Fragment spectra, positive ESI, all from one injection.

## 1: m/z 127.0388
x=67.0542 y=5.39; x=79.0541 y=5.27; x=81.0334 y=51.42 (C5H5O+ loss of CH2O2); x=81.0698 y=19.37; x=85.0647 y=6.67; x=108.0442 y=18.96; x=109.0282 y=100.00 (C6H5O2+ loss of H2O); x=109.1009 y=11.24; x=110.0315 y=6.07; x=127.0388 y=65.48 (C6H7O3+ precursor)
Ion formula C6H7O3+; adduct and structure open. Possibly formed in the source. Retention time: 2.8 min.

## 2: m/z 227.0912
x=70.0651 y=5.24; x=121.0646 y=9.96 (C8H9O+); x=131.0489 y=6.37 (C9H7O+ loss of C2H8O4); x=137.0596 y=7.87 (C8H9O2+ loss of C3H6O3); x=149.0596 y=19.78 (C9H9O2+ loss of C2H6O3); x=153.0179 y=4.07 (C7H5O4+ loss of C4H10O); x=159.0440 y=7.49 (C10H7O2+ loss of CH8O3); x=167.0700 y=100.00 (C9H11O3+ loss of C2H4O2); x=168.0735 y=7.08; x=177.0544 y=35.16 (C10H9O3+ loss of CH6O2)
Ion C11H15O5+, likely [M+H]+ of C11H14O5; structure open. Retention time: 2.1 min.

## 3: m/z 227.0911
x=121.0647 y=10.46 (C8H9O+); x=131.0491 y=7.34 (C9H7O+ loss of C2H8O4); x=137.0596 y=6.93 (C8H9O2+ loss of C3H6O3); x=149.0596 y=17.44 (C9H9O2+ loss of C2H6O3); x=159.0439 y=7.08 (C10H7O2+ loss of CH8O3); x=167.0701 y=100.00 (C9H11O3+ loss of C2H4O2); x=168.0736 y=6.15; x=177.0545 y=32.89 (C10H9O3+ loss of CH6O2); x=209.0804 y=5.68 (C11H13O4+ loss of H2O)
Ion C11H15O5+, likely [M+H]+ of C11H14O5; structure open. Retention time: 1.7 min.

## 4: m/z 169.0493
x=81.0334 y=4.43 (C5H5O+ loss of C3H4O3); x=95.0853 y=7.86; x=109.0283 y=27.39 (C6H5O2+ loss of C2H4O2); x=109.0647 y=4.46; x=126.0310 y=13.09 (C6H6O3+•); x=141.0544 y=100.00 (C7H9O3+ loss of CO); x=142.0579 y=5.86; x=151.0751 y=9.00; x=154.0258 y=8.92; x=169.0492 y=64.26 (C8H9O4+ precursor)
Ion formula C8H9O4+; adduct and structure open. Retention time: 4.8 min.

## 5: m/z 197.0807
x=69.0335 y=28.42 (C4H5O+); x=85.0282 y=76.90 (C4H5O2+); x=97.0283 y=21.28 (C5H5O2+); x=119.0490 y=26.66 (C8H7O+ loss of C2H6O3); x=127.0388 y=41.55 (C6H7O3+ loss of C4H6O); x=137.0595 y=100.00 (C8H9O2+ loss of C2H4O2); x=145.0493 y=17.50 (C6H9O4+ loss of C4H4); x=147.0437 y=50.68 (C9H7O2+ loss of CH6O2); x=151.0389 y=11.88 (C8H7O3+ loss of C2H6O); x=152.0702 y=11.63
Ion C10H13O4+; neutral C10H12O4, RDBE 5; structure open. Retention time: 1.6 min.

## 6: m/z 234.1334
x=83.0488 y=8.31 (C5H7O+); x=100.1121 y=8.12; x=101.0594 y=7.97 (C5H9O2+); x=111.0439 y=28.05 (C6H7O2+); x=155.0699 y=42.07 (C8H11O3+ loss of C2H9NO2); x=173.0806 y=60.64 (C8H13O4+ loss of C2H7NO); x=189.0202 y=21.61; x=199.0970 y=8.37 (C10H15O4+ loss of H2O + NH3); x=217.1067 y=100.00 (C10H17O5+ loss of NH3); x=218.1104 y=9.91
Ion formula C10H20NO5+; adduct and structure open. Retention time: 3.4 min.

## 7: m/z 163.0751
x=69.0335 y=14.73 (C4H5O+ loss of C6H6O); x=73.0283 y=12.83 (C3H5O2+ loss of C7H6); x=85.0283 y=32.01 (C4H5O2+ loss of C6H6); x=89.0596 y=10.80; x=103.0541 y=26.29 (C8H7+ loss of C2H4O2); x=105.0334 y=26.17 (C7H5O+ loss of C3H6O); x=121.0646 y=16.71 (C8H9O+ loss of C2H2O); x=131.0490 y=100.00 (C9H7O+ loss of CH4O); x=145.0647 y=13.13 (C10H9O+ loss of H2O); x=163.0751 y=42.36 (C10H11O2+ precursor)
Ion formula C10H11O2+; adduct and structure open. Retention time: 1.6 min.

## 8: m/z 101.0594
x=55.0545 y=100.00 (C4H7+ loss of CH2O2); x=56.9650 y=52.88; x=59.0493 y=30.10 (C3H7O+ loss of C2H2O); x=70.0123 y=18.77; x=73.0283 y=21.58 (C3H5O2+ loss of C2H4); x=74.0962 y=21.92; x=83.0490 y=95.36 (C5H7O+ loss of H2O); x=83.0854 y=25.78; x=85.0281 y=21.23 (C4H5O2+ loss of CH4); x=101.0597 y=50.10 (C5H9O2+ precursor)
Ion formula C5H9O2+; adduct and structure open. Possibly formed in the source. Retention time: 2.9 min.

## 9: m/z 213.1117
x=84.9594 y=20.84; x=107.0489 y=47.58 (C7H7O+); x=125.0595 y=41.94 (C7H9O2+ loss of C4H8O2); x=135.0436 y=24.05 (C8H7O2+ loss of C3H10O2); x=149.0594 y=19.14 (C9H9O2+ loss of C2H8O2); x=151.0388 y=48.32 (C8H7O3+ loss of C3H10O); x=163.0751 y=24.52 (C10H11O2+ loss of CH6O2); x=165.0542 y=24.33 (C9H9O3+ loss of C2H8O); x=167.0699 y=100.00 (C9H11O3+ loss of C2H6O); x=197.0805 y=37.77 (C10H13O4+ loss of CH4)
Ion formula C11H17O4+; adduct and structure open. Retention time: 5.2 min.

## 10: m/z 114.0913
x=55.0181 y=4.59 (C3H3O+ loss of C3H9N); x=69.0335 y=2.83 (C4H5O+ loss of C2H7N); x=69.0698 y=10.04 (C5H9+ loss of CH3NO); x=72.9370 y=4.64; x=73.0645 y=2.13 (C4H9O+ loss of C2H3N); x=79.0541 y=8.22 (C6H7+ loss of H2O + NH3); x=83.0125 y=3.15; x=96.0806 y=5.71 (C6H10N+ loss of H2O); x=97.0645 y=4.00 (C6H9O+ loss of NH3); x=114.0911 y=100.00 (C6H12NO+ precursor)
Ion formula C6H12NO+; adduct and structure open. Retention time: 2.3 min.

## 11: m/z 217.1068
x=69.0698 y=16.71 (C5H9+); x=83.0490 y=25.78 (C5H7O+); x=85.0282 y=40.89 (C4H5O2+); x=97.0282 y=19.63 (C5H5O2+); x=101.0596 y=11.44 (C5H9O2+); x=111.0438 y=52.93 (C6H7O2+); x=111.1164 y=8.25 (C8H15+); x=155.0700 y=100.00 (C8H11O3+ loss of C2H6O2); x=173.0806 y=82.32 (C8H13O4+ loss of C2H4O); x=217.1065 y=56.35 (C10H17O5+ precursor)
Ion formula C10H17O5+; adduct and structure open. Retention time: 2.5 min.

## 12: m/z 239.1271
x=59.0494 y=31.32 (C3H7O+); x=91.0539 y=5.98 (C7H7+); x=105.0334 y=100.00 (C7H5O+); x=121.0646 y=28.49 (C8H9O+); x=147.0438 y=11.93; x=163.0750 y=74.41 (C10H11O2+ loss of C3H8O2); x=165.0544 y=6.38 (C9H9O3+ loss of C4H10O); x=178.0276 y=7.76; x=211.0051 y=13.78; x=221.0824 y=13.20
Ion C13H19O4+, likely [M+H]+ of C13H18O4; structure open. Retention time: 3.5 min.
Structure candidates for C13H18O4 [M+H]+, most likely first: 2-[2-(2-methoxyethoxy)ethoxy]-1-phenylethanone, COCCOCCOCC(=O)c1ccccc1, p=14%; 1-(2-hydroxypropoxy)propan-2-yl benzoate, CC(O)COCC(C)OC(=O)c1ccccc1, p=9%; not listed, p=77%

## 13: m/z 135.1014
x=73.0647 y=100.00 (C4H9O+ loss of C2H6O2); x=89.0596 y=22.75 (C4H9O2+ loss of C2H6O)
Ion formula C6H15O3+; adduct and structure open. Class: Organooxygen compounds. Retention time: 0.4 min.

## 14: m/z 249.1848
x=113.9636 y=16.42; x=118.0776 y=26.46 (C9H10+•); x=122.9526 y=6.10; x=140.9629 y=7.72; x=160.1242 y=7.50; x=161.0959 y=100.00 (C11H13O+ loss of C5H12O); x=162.0987 y=5.71; x=163.9795 y=9.39; x=176.1195 y=6.62
Ion formula C16H25O2+; adduct and structure open. Class: Organooxygen compounds. Possibly formed in the source. Retention time: 4.1 min.

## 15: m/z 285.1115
x=62.9997 y=16.64; x=98.9838 y=15.08; x=131.0489 y=86.08 (C9H7O+); x=161.0959 y=38.18 (C11H13O+); x=167.0705 y=46.68 (C9H11O3+); x=191.0696 y=91.60 (C11H11O3+ loss of C6H6O); x=222.9682 y=17.40; x=225.0908 y=100.00 (C15H13O2+ loss of C2H4O2); x=253.0845 y=93.26; x=285.1122 y=99.27 (C17H17O4+ precursor)
Ion formula C17H17O4+; adduct and structure open. Retention time: 0.1 min.

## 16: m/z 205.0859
x=69.0334 y=43.09 (C4H5O+); x=81.0334 y=20.78 (C5H5O+); x=85.0284 y=38.35 (C4H5O2+); x=85.0396 y=19.53; x=97.0283 y=32.13 (C5H5O2+); x=109.0282 y=19.19 (C6H5O2+ loss of C6H8O); x=149.0232 y=100.00 (C8H5O3+ loss of C4H8); x=186.0758 y=21.84; x=188.0702 y=36.79; x=191.0574 y=18.63
Ion formula C12H13O3+; adduct and structure open. Retention time: 1.7 min.

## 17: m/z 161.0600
x=75.0260 y=10.51; x=84.9595 y=12.74; x=92.0526 y=8.22; x=97.9687 y=9.88; x=105.0697 y=95.51 (C8H9+ loss of C2O2); x=113.9635 y=29.35; x=115.0541 y=21.52 (C9H7+ loss of CH2O2); x=118.0317 y=14.45; x=133.0646 y=100.00 (C9H9O+ loss of CO); x=161.0595 y=29.79 (C10H9O2+ precursor)
Ion formula C10H9O2+; adduct and structure open. Retention time: 3.1 min.

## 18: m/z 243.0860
x=133.0283 y=26.76 (C8H5O2+); x=137.0597 y=40.70 (C8H9O2+); x=140.0465 y=98.63 (C7H8O3+•); x=153.0186 y=15.47 (C7H5O4+ loss of C4H10O2); x=155.0700 y=100.00 (C8H11O3+ loss of C3H4O3); x=165.0547 y=30.22 (C9H9O3+ loss of C2H6O3); x=179.0707 y=25.46 (C10H11O3+ loss of CH2O2 + H2O); x=181.0490 y=85.50 (C9H9O4+ loss of C2H6O2); x=193.0498 y=38.26 (C10H9O4+ loss of CH6O2); x=207.0658 y=32.23 (C11H11O4+ loss of 2 H2O)
Ion C11H15O6+, likely [M+H]+ of C11H14O6; structure open. Class: Organooxygen compounds. Retention time: 2.8 min.
Structure candidates for C11H14O6 [M+H]+, most likely first: 2,3-dihydroxy-1-(4-hydroxy-3,5-dimethoxyphenyl)propan-1-one, COc1cc(C(=O)C(O)CO)cc(OC)c1O, p=48%; methyl 2-hydroxy-2-(4-hydroxy-3,5-dimethoxyphenyl)acetate, COC(=O)C(O)c1cc(OC)c(O)c(OC)c1, p=4%; not listed, p=48%

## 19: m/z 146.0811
x=69.0335 y=20.87 (C4H5O+ loss of C2H7NO2); x=82.0649 y=14.33 (C5H8N+ loss of CH2O2 + H2O); x=83.0491 y=16.61 (C5H7O+ loss of CH5NO2); x=85.0283 y=41.70 (C4H5O2+ loss of C2H7NO); x=96.9609 y=19.43; x=99.0439 y=20.47 (C5H7O2+ loss of CH5NO); x=100.0755 y=100.00 (C5H10NO+ loss of CH2O2); x=101.0596 y=14.53 (C5H9O2+ loss of CH3NO); x=128.9504 y=30.83; x=146.0808 y=85.01 (C6H12NO3+ precursor)
Ion C6H12NO3+, likely [M+H]+ of C6H11NO3; structure open. Class: Carboxylic acids and derivatives. Retention time: 3.1 min.

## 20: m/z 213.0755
x=85.0286 y=10.99 (C4H5O2+); x=96.0444 y=17.77; x=97.0285 y=11.87 (C5H5O2+); x=107.0488 y=13.99 (C7H7O+); x=135.0439 y=21.73 (C8H7O2+ loss of C2H6O3); x=153.0546 y=100.00 (C8H9O3+ loss of C2H4O2); x=163.0389 y=72.75 (C9H7O3+ loss of CH6O2); x=167.0702 y=54.20 (C9H11O3+ loss of CH2O2); x=177.0547 y=10.98 (C10H9O3+ loss of 2 H2O); x=195.0789 y=17.42
Ion C10H13O5+, likely [M+H]+ of C10H12O5; structure open. Retention time: 1.6 min.

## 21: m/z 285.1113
x=98.9839 y=30.37; x=131.0489 y=81.49 (C9H7O+); x=161.0961 y=46.02 (C11H13O+); x=167.0697 y=53.27 (C9H11O3+); x=191.0699 y=86.38 (C11H11O3+ loss of C6H6O); x=215.8884 y=16.53; x=225.0907 y=100.00 (C15H13O2+ loss of C2H4O2); x=253.0851 y=99.85 (C16H13O3+ loss of CH4O); x=254.0891 y=16.08; x=285.1121 y=95.26 (C17H17O4+ precursor)
Ion formula C17H17O4+; adduct and structure open. Retention time: 0.4 min.

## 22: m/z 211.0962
x=91.0542 y=33.91 (C7H7+); x=105.0334 y=48.39 (C7H5O+); x=107.0490 y=24.29 (C7H7O+); x=109.0646 y=17.99 (C7H9O+); x=119.0490 y=77.93 (C8H7O+ loss of C3H8O3); x=121.0646 y=24.37 (C8H9O+ loss of C3H6O3); x=137.0597 y=30.10 (C8H9O2+ loss of C3H6O2); x=149.0596 y=100.00 (C9H9O2+ loss of C2H6O2); x=151.0753 y=52.05 (C9H11O2+ loss of C2H4O2); x=167.0699 y=76.07 (C9H11O3+ loss of C2H4O)
Ion formula C11H15O4+; adduct and structure open. Retention time: 5.6 min.

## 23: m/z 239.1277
x=59.0493 y=27.98 (C3H7O+); x=91.0541 y=12.37 (C7H7+); x=105.0334 y=100.00 (C7H5O+); x=119.0858 y=5.28 (C9H11+); x=137.0595 y=5.19 (C8H9O2+); x=147.0437 y=48.07; x=150.9701 y=15.31; x=163.0752 y=86.43 (C10H11O2+ loss of C3H8O2); x=168.9804 y=12.98; x=221.0441 y=5.11
Ion C13H19O4+, likely [M+H]+ of C13H18O4; structure open. Retention time: 3.9 min.
Structure candidates for C13H18O4 [M+H]+, most likely first: 2-[2-(2-methoxyethoxy)ethoxy]-1-phenylethanone, COCCOCCOCC(=O)c1ccccc1, p=14%; 1-(2-hydroxypropoxy)propan-2-yl benzoate, CC(O)COCC(C)OC(=O)c1ccccc1, p=9%; not listed, p=77%

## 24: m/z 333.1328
x=111.0804 y=48.29 (C7H11O+); x=121.0648 y=11.29 (C8H9O+); x=137.0597 y=21.92 (C8H9O2+); x=149.0593 y=20.36 (C9H9O2+); x=151.0391 y=14.90 (C8H7O3+); x=153.0180 y=100.00 (C7H5O4+); x=153.0907 y=19.23 (C9H13O2+); x=154.0215 y=11.56; x=167.0706 y=16.37 (C9H11O3+); x=171.1019 y=10.45 (C9H15O3+)
Ion formula C18H21O6+; adduct and structure open. Retention time: 4.3 min.

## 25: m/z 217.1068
x=69.0697 y=11.41 (C5H9+); x=83.0490 y=20.23 (C5H7O+); x=101.0596 y=12.87 (C5H9O2+); x=111.0438 y=51.51 (C6H7O2+); x=132.9943 y=10.28; x=155.0699 y=100.00 (C8H11O3+ loss of C2H6O2); x=158.9737 y=14.70; x=173.0805 y=83.35 (C8H13O4+ loss of C2H4O); x=176.9842 y=16.55; x=217.1063 y=67.53 (C10H17O5+ precursor)
Ion formula C10H17O5+; adduct and structure open. Retention time: 0.0 min.

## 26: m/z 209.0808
x=59.0494 y=23.85 (C3H7O+); x=81.0336 y=22.56 (C5H5O+); x=121.0646 y=30.62 (C8H9O+ loss of C3H4O3); x=129.0181 y=46.12 (C5H5O4+ loss of C6H8); x=131.0492 y=23.56 (C9H7O+ loss of C2H6O3); x=139.0024 y=25.34; x=149.0597 y=56.69 (C9H9O2+ loss of C2H4O2); x=177.0546 y=100.00 (C10H9O3+ loss of CH4O); x=191.0701 y=32.91 (C11H11O3+ loss of H2O); x=209.0801 y=42.53 (C11H13O4+ precursor)
Ion formula C11H13O4+; adduct and structure open. Retention time: 2.1 min.

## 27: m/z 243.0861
x=121.0283 y=21.55 (C7H5O2+); x=127.0501 y=17.26; x=132.0444 y=19.53; x=137.0599 y=30.08 (C8H9O2+); x=149.0592 y=32.08 (C9H9O2+ loss of C2H6O4); x=165.0542 y=23.89 (C9H9O3+ loss of C2H6O3); x=167.0698 y=94.34 (C9H11O3+ loss of C2H4O3); x=180.0780 y=17.59 (C10H12O3+•); x=196.0728 y=100.00 (C10H12O4+•); x=197.0800 y=41.46 (C10H13O4+ loss of CH2O2)
Ion C11H15O6+, likely [M+H]+ of C11H14O6; structure open. Retention time: 2.1 min.

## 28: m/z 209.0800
x=59.0493 y=28.86 (C3H7O+); x=80.0491 y=20.17; x=84.9595 y=16.83; x=96.0441 y=32.76; x=121.0646 y=32.37 (C8H9O+ loss of C3H4O3); x=149.0593 y=35.89 (C9H9O2+ loss of C2H4O2); x=164.0700 y=19.57; x=177.0543 y=100.00 (C10H9O3+ loss of CH4O); x=191.0699 y=28.03 (C11H11O3+ loss of H2O); x=209.0800 y=43.99 (C11H13O4+ precursor)
[M+H]+ of C11H12O4: Sinapaldehyde, COc1cc(C=CC=O)cc(OC)c1O, or an isomer much like it. Class: Phenols. Retention time: 3.2 min.
Structure candidates for C11H12O4 [M+H]+, most likely first: Sinapaldehyde, COc1cc(C=CC=O)cc(OC)c1O, p=37%; not listed, p=63%

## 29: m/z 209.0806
x=71.0126 y=15.99 (C3H3O2+); x=111.0075 y=15.83 (C5H3O3+ loss of C6H10O); x=121.0645 y=21.74 (C8H9O+ loss of C3H4O3); x=129.0181 y=31.42 (C5H5O4+ loss of C6H8); x=131.0489 y=23.45 (C9H7O+ loss of C2H6O3); x=139.0023 y=22.41; x=149.0594 y=39.21 (C9H9O2+ loss of C2H4O2); x=159.0437 y=20.80 (C10H7O2+ loss of CH6O2); x=177.0543 y=100.00 (C10H9O3+ loss of CH4O); x=209.0797 y=43.99 (C11H13O4+ precursor)
Ion formula C11H13O4+; adduct and structure open. Possibly formed in the source. Retention time: 1.7 min.

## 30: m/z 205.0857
x=57.0700 y=5.18 (C4H9+); x=81.0333 y=4.15 (C5H5O+); x=87.0439 y=4.58 (C4H7O2+); x=149.0231 y=100.00 (C8H5O3+ loss of C4H8); x=150.0549 y=10.72; x=169.0128 y=15.78
Ion formula C12H13O3+; adduct and structure open. Retention time: 2.6 min.

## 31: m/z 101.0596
x=55.0545 y=100.00 (C4H7+ loss of CH2O2); x=56.9651 y=75.54; x=59.0494 y=29.25 (C3H7O+ loss of C2H2O); x=61.0076 y=26.20; x=70.0126 y=33.25; x=74.0599 y=15.33; x=74.0964 y=23.33; x=83.0491 y=91.06 (C5H7O+ loss of H2O); x=83.0855 y=29.08; x=101.0597 y=47.02 (C5H9O2+ precursor)
Ion formula C5H9O2+; adduct and structure open. Possibly formed in the source. Retention time: 4.0 min.

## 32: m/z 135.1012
x=73.0647 y=100.00 (C4H9O+ loss of C2H6O2); x=89.0595 y=21.15 (C4H9O2+ loss of C2H6O); x=118.0316 y=4.28
Ion formula C6H15O3+; adduct and structure open. Class: Organooxygen compounds. Retention time: 0.0 min.

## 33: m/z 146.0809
x=82.0649 y=15.67 (C5H8N+ loss of CH2O2 + H2O); x=83.0488 y=14.35 (C5H7O+ loss of CH5NO2); x=85.0283 y=46.64 (C4H5O2+ loss of C2H7NO); x=91.0539 y=13.88; x=96.9607 y=29.06; x=100.0756 y=93.52 (C5H10NO+ loss of CH2O2); x=104.0083 y=14.54; x=105.9537 y=15.92; x=128.9505 y=42.21; x=146.0807 y=100.00 (C6H12NO3+ precursor)
Ion C6H12NO3+, likely [M+H]+ of C6H11NO3; structure open. Class: Carboxylic acids and derivatives. Retention time: 4.0 min.

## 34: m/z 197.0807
x=109.0647 y=26.00 (C7H9O+ loss of C3H4O3); x=119.0490 y=12.47 (C8H7O+ loss of C2H6O3); x=133.0281 y=12.71 (C8H5O2+ loss of C2H8O2); x=137.0596 y=100.00 (C8H9O2+ loss of C2H4O2); x=147.0442 y=19.81 (C9H7O2+ loss of CH6O2); x=151.0389 y=27.05 (C8H7O3+ loss of C2H6O); x=151.0754 y=11.96 (C9H11O2+ loss of CH2O2); x=165.0544 y=14.36 (C9H9O3+ loss of CH4O); x=179.0702 y=20.85 (C10H11O3+ loss of H2O); x=197.0799 y=16.99 (C10H13O4+ precursor)
Ion formula C10H13O4+; adduct and structure open. Retention time: 2.5 min.

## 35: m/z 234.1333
x=83.0491 y=7.10 (C5H7O+); x=111.0439 y=21.07 (C6H7O2+); x=155.0698 y=39.14 (C8H11O3+ loss of C2H9NO2); x=173.0805 y=58.20 (C8H13O4+ loss of C2H7NO); x=189.0201 y=15.97; x=199.0959 y=4.28 (C10H15O4+ loss of H2O + NH3); x=207.0317 y=10.31; x=217.1066 y=100.00 (C10H17O5+ loss of NH3); x=218.1108 y=7.18
Ion formula C10H20NO5+; adduct and structure open. Retention time: 3.0 min.

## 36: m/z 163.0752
x=57.0701 y=21.26; x=84.9595 y=34.55; x=89.0594 y=30.18; x=103.0540 y=24.87 (C8H7+ loss of C2H4O2); x=105.0334 y=65.58 (C7H5O+ loss of C3H6O); x=117.0698 y=12.62 (C9H9+ loss of CH2O2); x=121.0647 y=46.29 (C8H9O+ loss of C2H2O); x=131.0489 y=60.35 (C9H7O+ loss of CH4O); x=145.0644 y=31.37 (C10H9O+ loss of H2O); x=163.0751 y=100.00 (C10H11O2+ precursor)
Ion formula C10H11O2+; adduct and structure open. Retention time: 5.2 min.

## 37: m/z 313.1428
x=91.0541 y=100.00 (C7H7+); x=149.0232 y=47.85 (C8H5O3+); x=174.8999 y=5.34; x=202.8946 y=6.93; x=230.8896 y=10.15
[M+H]+ of C19H20O4: Benzyl butyl phthalate, CCCCOC(=O)c1ccccc1C(=O)OCc1ccccc1, or an isomer much like it. Class: Benzene and substituted derivatives. Retention time: 0.8 min.
Structure candidates for C19H20O4 [M+H]+, most likely first: Benzyl butyl phthalate, CCCCOC(=O)c1ccccc1C(=O)OCc1ccccc1, p=47%; not listed, p=53%

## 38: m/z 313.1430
x=91.0541 y=100.00 (C7H7+); x=149.0231 y=49.17 (C8H5O3+); x=174.9003 y=6.65; x=202.8948 y=10.07; x=230.8897 y=11.73; x=248.9003 y=4.19
[M+H]+ of C19H20O4: Benzyl butyl phthalate, CCCCOC(=O)c1ccccc1C(=O)OCc1ccccc1, or an isomer much like it. Class: Benzene and substituted derivatives. Retention time: 0.2 min.
Structure candidates for C19H20O4 [M+H]+, most likely first: Benzyl butyl phthalate, CCCCOC(=O)c1ccccc1C(=O)OCc1ccccc1, p=47%; not listed, p=53%

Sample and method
Organisms in the study include: Bacteria, Fungi
Instrument: Q Exactive Plus
Preparation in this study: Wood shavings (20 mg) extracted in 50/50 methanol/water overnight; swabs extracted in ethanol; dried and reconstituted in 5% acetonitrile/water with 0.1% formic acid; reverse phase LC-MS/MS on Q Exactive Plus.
Material: wood shavings extract
Method: reverse phase LC-MS/MS, Q Exactive Plus
Title: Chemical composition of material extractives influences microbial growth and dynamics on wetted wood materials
